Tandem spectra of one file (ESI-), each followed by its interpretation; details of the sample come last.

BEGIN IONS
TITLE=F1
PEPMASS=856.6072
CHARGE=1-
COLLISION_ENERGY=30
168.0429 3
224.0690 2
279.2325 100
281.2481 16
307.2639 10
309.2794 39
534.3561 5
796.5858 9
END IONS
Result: Head-group and chain ions give phosphatidylcholine: PC 18:2_20:1, C46H86NO8P, [M+HCOO]-. Chain lengths come from the fragments; sn-positions and double-bond positions are open. tR 12.0 min.
Peak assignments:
  796.5858 C45H83NO8P-
  534.3561 C27H53NO7P-
  309.2794 C20H37O2-
  307.2639 C20H35O2-
  281.2481 C18H33O2-
  279.2325 C18H31O2-

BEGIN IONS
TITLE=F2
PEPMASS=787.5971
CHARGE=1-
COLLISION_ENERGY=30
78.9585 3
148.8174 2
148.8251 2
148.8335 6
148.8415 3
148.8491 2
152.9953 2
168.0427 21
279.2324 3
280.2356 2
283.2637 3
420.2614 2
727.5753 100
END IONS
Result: Fragments are those of a sphingomyelin. Mass fits SM 37:2;O2, C42H83N2O6P, as [M+HCOO]-. tR 12.0 min.
Peak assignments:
  727.5753 C41H80N2O6P-
  168.0427 C4H11NO4P-

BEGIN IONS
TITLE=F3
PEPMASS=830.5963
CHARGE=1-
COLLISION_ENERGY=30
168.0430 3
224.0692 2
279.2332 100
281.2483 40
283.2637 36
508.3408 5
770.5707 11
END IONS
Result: Level 3: PC 36:2 | C44H84NO8P | [M+HCOO]-. tR 12.0 min.
Peak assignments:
  770.5707 C43H81NO8P-
  508.3408 C25H51NO7P-
  283.2637 C18H35O2-
  281.2483 C18H33O2-
  279.2332 C18H31O2-

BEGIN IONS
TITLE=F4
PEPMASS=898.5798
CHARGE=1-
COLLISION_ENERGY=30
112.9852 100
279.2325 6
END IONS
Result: The ion is C46H86NNaO12P-. Another ion of the same compound would help confirm this. tR 12.1 min.
Peak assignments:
  279.2325 C18H31O2-
  112.9852 C2H2NaO4-

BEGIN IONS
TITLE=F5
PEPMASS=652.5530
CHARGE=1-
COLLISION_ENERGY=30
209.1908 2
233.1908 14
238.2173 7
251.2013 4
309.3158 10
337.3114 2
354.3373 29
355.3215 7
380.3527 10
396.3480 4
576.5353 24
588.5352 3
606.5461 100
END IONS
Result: The ion is C39H74NO6-. tR 12.1 min.
Peak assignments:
  606.5461 C38H72NO4-
  576.5353 C37H70NO3-
  380.3527 C24H46NO2-
  355.3215 C22H43O3-
  354.3373 C22H44NO2-
  309.3158 C21H41O-
  251.2013 C16H27O2-
  238.2173 C15H28NO-
  233.1908 C16H25O-

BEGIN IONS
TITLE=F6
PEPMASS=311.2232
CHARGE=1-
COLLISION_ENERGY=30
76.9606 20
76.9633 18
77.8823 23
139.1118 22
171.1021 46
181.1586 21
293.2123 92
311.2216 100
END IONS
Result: The ion is C18H31O4-. Likely class: Fatty Acyls. tR 12.1 min.
Peak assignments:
  311.2216 precursor
  293.2123 C18H29O3-
  181.1586 C12H21O-
  171.1021 C9H15O3-
  139.1118 C9H15O-

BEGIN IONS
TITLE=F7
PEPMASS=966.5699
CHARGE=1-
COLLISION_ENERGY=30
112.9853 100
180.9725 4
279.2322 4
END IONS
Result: Unknown. tR 12.1 min.

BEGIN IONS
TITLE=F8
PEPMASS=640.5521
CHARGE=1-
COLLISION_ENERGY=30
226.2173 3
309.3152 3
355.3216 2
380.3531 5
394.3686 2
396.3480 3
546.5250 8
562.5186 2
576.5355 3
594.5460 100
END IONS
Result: The ion is C38H74NO6-. tR 12.1 min.
Peak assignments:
  594.5460 C37H72NO4-
  546.5250 C36H68NO2-
  380.3531 C24H46NO2-

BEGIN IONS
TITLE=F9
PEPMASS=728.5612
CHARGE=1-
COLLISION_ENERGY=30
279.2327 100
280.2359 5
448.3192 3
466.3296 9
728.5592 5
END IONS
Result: [M-H]- of PE O-36:2, C41H80NO7P; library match, given at the level the spectrum supports. tR 12.2 min.
Peak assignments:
  728.5592 precursor
  466.3296 C23H49NO6P-
  448.3192 C23H47NO5P-
  279.2327 C18H31O2-

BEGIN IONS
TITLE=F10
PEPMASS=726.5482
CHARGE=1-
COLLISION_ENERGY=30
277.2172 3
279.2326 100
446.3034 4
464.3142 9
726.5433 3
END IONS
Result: Likely formula C41H78NO7P ([M-H]-, ion C41H77NO7P-). tR 12.2 min.
Peak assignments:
  726.5433 precursor
  464.3142 C23H47NO6P-
  279.2326 C18H31O2-

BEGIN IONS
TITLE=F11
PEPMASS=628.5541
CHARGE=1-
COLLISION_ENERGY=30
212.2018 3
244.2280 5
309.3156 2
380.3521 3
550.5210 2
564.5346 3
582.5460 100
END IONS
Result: The ion is C37H74NO6-. tR 12.2 min.
Peak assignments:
  582.5460 C36H72NO4-
  244.2280 C14H30NO2-

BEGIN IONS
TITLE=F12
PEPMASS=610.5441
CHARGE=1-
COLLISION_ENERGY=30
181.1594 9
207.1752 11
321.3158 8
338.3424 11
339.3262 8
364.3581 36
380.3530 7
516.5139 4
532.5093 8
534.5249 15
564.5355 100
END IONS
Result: The ion is C37H72NO5-. tR 12.3 min.
Peak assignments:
  564.5355 C36H70NO3-
  534.5249 C35H68NO2-
  532.5093 C35H66NO2-
  516.5139 C35H66NO-
  380.3530 C24H46NO2-
  364.3581 C24H46NO-
  339.3262 C22H43O2-
  338.3424 C22H44NO-
  321.3158 C22H41O-
  207.1752 C14H23O-
  181.1594 C12H21O-

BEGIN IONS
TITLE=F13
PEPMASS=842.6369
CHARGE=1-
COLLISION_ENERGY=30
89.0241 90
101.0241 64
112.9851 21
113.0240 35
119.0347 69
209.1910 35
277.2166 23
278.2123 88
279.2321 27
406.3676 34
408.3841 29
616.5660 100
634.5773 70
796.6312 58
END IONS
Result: The ion is C47H88NO11-. tR 12.3 min.
Peak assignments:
  796.6312 C46H86NO9-
  634.5773 C40H76NO4-
  616.5660 C40H74NO3-
  408.3841 C26H50NO2-
  406.3676 C26H48NO2-
  279.2321 C18H31O2-
  278.2123 C17H28NO2-
  277.2166 C18H29O2-
  209.1910 C14H25O-
  119.0347 C4H7O4-
  113.0240 C5H5O3-
  101.0241 C4H5O3-
  89.0241 C3H5O3-

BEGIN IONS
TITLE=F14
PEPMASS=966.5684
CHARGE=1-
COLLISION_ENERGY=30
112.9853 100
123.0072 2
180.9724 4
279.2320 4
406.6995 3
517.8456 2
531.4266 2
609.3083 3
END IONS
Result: No confident match or formula. tR 12.3 min.

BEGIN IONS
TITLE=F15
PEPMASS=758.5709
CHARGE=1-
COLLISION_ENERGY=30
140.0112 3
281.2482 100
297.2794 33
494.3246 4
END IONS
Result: Fragments are those of a phosphatidylethanolamine. Mass fits PE 18:1_19:0, C42H82NO8P, as [M-H]-. Double-bond positions are not determined. tR 12.4 min.
Peak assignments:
  297.2794 C19H37O2-
  281.2482 C18H33O2-

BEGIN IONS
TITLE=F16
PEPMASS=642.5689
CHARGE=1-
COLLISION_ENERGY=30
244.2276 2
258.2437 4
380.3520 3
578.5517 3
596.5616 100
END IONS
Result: The ion is C38H76NO6-. Likely class: Sphingolipids. tR 12.4 min.
Peak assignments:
  596.5616 C37H74NO4-
  258.2437 C15H32NO2-

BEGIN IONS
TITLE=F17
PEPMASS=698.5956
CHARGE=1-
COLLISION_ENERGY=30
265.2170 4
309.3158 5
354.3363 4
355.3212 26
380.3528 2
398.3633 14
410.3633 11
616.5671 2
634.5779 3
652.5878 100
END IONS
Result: The ion is C41H80NO7-. Likely class: Sphingolipids. tR 12.4 min.
Peak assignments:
  652.5878 C40H78NO5-
  410.3633 C25H48NO3-
  398.3633 C24H48NO3-
  355.3212 C22H43O3-
  354.3363 C22H44NO2-
  309.3158 C21H41O-

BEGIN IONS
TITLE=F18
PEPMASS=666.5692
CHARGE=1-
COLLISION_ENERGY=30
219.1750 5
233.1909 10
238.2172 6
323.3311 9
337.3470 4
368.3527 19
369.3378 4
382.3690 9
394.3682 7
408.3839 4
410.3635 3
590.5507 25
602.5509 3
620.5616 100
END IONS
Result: The ion is C40H76NO6-. Likely class: Fatty Acyls. tR 12.4 min.
Peak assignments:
  620.5616 C39H74NO4-
  590.5507 C38H72NO3-
  394.3682 C25H48NO2-
  382.3690 C24H48NO2-
  369.3378 C23H45O3-
  368.3527 C23H46NO2-
  337.3470 C23H45O-
  323.3311 C22H43O-
  238.2172 C15H28NO-
  233.1909 C16H25O-
  219.1750 C15H23O-

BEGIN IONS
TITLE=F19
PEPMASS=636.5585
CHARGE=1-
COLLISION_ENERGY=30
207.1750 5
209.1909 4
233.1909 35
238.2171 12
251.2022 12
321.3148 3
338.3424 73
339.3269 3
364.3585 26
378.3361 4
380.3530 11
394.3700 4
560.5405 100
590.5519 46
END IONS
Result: The ion is C39H74NO5-. Likely class: Fatty Acyls. tR 12.4 min.
Peak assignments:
  590.5519 C38H72NO3-
  560.5405 C37H70NO2-
  380.3530 C24H46NO2-
  378.3361 C24H44NO2-
  364.3585 C24H46NO-
  338.3424 C22H44NO-
  251.2022 C16H27O2-
  238.2171 C15H28NO-
  233.1909 C16H25O-
  209.1909 C14H25O-
  207.1750 C14H23O-

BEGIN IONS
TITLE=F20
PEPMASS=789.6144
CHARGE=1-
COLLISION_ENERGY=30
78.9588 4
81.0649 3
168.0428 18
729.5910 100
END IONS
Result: Level 3: SM 37:1;O2 | C42H85N2O6P | [M+HCOO]-. tR 12.4 min.
Peak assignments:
  729.5910 C41H82N2O6P-
  168.0428 C4H11NO4P-
  78.9588 O3P-

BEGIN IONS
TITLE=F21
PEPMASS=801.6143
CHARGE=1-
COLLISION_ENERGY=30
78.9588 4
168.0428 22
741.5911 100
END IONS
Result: Likely formula C43H85N2O6P ([M+HCOO]-, ion C44H86N2O8P-). Likely class: Sphingolipids. tR 12.5 min.
Peak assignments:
  741.5911 C42H82N2O6P-
  168.0428 C4H11NO4P-

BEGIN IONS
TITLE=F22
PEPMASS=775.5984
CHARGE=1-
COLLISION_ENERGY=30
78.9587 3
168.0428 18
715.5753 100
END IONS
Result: Lipid SM 36:1;O2 (C41H83N2O6P, [M+HCOO]-); chains and positions are not fixed. tR 12.5 min.
Peak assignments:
  715.5753 C40H80N2O6P-
  168.0428 C4H11NO4P-

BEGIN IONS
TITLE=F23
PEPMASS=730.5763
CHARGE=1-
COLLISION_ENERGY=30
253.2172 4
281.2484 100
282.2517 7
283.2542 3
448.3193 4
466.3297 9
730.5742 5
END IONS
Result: Likely formula C41H82NO7P ([M-H]-, ion C41H81NO7P-). Likely class: Glycerophospholipids. tR 12.5 min.
Peak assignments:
  730.5742 precursor
  466.3297 C23H49NO6P-
  281.2484 C18H33O2-
  253.2172 C16H29O2-

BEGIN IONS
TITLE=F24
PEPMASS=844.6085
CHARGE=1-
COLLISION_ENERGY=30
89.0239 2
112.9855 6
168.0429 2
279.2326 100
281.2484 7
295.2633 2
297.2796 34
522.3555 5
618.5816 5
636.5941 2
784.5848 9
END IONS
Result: Level 3: PC 18:2_19:0 | C45H86NO8P | [M+HCOO]-. Double-bond positions are not determined. tR 12.5 min.
Peak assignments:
  784.5848 C44H83NO8P-
  618.5816 C40H76NO3-
  522.3555 C26H53NO7P-
  297.2796 C19H37O2-
  281.2484 C18H33O2-
  279.2326 C18H31O2-

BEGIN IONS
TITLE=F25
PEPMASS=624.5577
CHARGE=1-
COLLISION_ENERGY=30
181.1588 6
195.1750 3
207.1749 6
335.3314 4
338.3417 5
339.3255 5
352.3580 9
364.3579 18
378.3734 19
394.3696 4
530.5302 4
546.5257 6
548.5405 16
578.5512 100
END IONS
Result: The ion is C38H74NO5-. Likely class: Sphingolipids. tR 12.5 min.
Peak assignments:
  578.5512 C37H72NO3-
  548.5405 C36H70NO2-
  546.5257 C36H68NO2-
  378.3734 C25H48NO-
  364.3579 C24H46NO-
  352.3580 C23H46NO-
  339.3255 C22H43O2-
  338.3417 C22H44NO-
  335.3314 C23H43O-
  207.1749 C14H23O-
  181.1588 C12H21O-

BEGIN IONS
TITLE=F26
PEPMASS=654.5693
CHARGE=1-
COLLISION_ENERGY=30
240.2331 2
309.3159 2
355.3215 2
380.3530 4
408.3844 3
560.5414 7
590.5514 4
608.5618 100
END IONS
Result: The ion is C39H76NO6-. tR 12.6 min.
Peak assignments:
  608.5618 C38H74NO4-
  590.5514 C38H72NO3-
  560.5414 C37H70NO2-

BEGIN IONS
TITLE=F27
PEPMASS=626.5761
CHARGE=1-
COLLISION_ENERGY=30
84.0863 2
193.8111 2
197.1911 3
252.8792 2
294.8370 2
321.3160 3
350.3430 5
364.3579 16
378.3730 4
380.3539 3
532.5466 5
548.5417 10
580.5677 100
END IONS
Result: The ion is C38H76NO5-. Likely class: Sphingolipids. tR 12.6 min.
Peak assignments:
  580.5677 C37H74NO3-
  548.5417 C36H70NO2-
  532.5466 C36H70NO-
  378.3730 C25H48NO-
  364.3579 C24H46NO-
  350.3430 C23H44NO-

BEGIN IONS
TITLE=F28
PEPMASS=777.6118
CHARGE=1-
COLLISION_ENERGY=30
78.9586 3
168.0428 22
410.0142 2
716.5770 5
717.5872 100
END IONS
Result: [M+HCOO]- of SM 36:0;O2, C41H85N2O6P (rule-based lipid annotation). Sum composition; the individual chains are not resolved. tR 12.6 min.
Peak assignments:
  168.0428 C4H11NO4P-

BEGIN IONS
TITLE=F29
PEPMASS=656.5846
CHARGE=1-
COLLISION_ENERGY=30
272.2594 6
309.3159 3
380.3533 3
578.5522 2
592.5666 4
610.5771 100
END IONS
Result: The ion is C39H78NO6-. Likely class: Sphingolipids. tR 12.6 min.
Peak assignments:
  610.5771 C38H76NO4-
  272.2594 C16H34NO2-

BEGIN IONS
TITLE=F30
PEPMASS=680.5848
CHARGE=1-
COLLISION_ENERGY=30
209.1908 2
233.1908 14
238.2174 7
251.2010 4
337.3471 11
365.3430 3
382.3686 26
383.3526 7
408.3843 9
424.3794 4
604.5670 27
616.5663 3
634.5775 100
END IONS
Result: The ion is C41H78NO6-. tR 12.6 min.
Peak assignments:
  634.5775 C40H76NO4-
  604.5670 C39H74NO3-
  408.3843 C26H50NO2-
  383.3526 C24H47O3-
  382.3686 C24H48NO2-
  337.3471 C23H45O-
  251.2010 C16H27O2-
  238.2174 C15H28NO-
  233.1908 C16H25O-

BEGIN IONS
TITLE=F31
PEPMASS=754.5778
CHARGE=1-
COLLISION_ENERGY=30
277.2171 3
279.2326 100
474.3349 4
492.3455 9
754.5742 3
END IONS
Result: Lipid PE O-38:3 (C43H82NO7P, [M-H]-); chains and positions are not fixed. tR 12.7 min.
Peak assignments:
  754.5742 precursor
  492.3455 C25H51NO6P-
  279.2326 C18H31O2-

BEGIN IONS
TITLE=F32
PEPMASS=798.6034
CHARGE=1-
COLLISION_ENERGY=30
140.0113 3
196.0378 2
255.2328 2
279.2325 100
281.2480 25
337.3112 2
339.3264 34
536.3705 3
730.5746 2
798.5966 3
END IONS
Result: Level 3: PE 18:2_22:0 | C45H86NO8P | [M-H]-. Chain lengths come from the fragments; sn-positions and double-bond positions are open. tR 12.7 min.
Peak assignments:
  798.5966 precursor
  339.3264 C22H43O2-
  281.2480 C18H33O2-
  279.2325 C18H31O2-

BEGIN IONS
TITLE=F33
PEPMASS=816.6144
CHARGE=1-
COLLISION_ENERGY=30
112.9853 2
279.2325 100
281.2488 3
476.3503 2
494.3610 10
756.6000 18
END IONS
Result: Likely formula C44H86NO7P ([M+HCOO]-, ion C45H87NO9P-). tR 12.8 min.
Peak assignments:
  494.3610 C25H53NO6P-
  279.2325 C18H31O2-

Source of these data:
Organism: Helicoverpa armigera
MS platform: Thermo Fusion Tribrid Orbitrap
Preparation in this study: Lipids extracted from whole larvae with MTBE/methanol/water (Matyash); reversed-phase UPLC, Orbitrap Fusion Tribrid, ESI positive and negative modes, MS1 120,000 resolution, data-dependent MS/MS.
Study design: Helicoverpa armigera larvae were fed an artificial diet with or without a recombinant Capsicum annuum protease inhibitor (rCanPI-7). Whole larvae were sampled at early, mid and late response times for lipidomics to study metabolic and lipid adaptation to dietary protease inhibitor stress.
Sample metadata: treatment: artificial diet (control); method: negative mode; medium: artificial diet; time: early response (0.5-6 h); material: whole larvae
Study: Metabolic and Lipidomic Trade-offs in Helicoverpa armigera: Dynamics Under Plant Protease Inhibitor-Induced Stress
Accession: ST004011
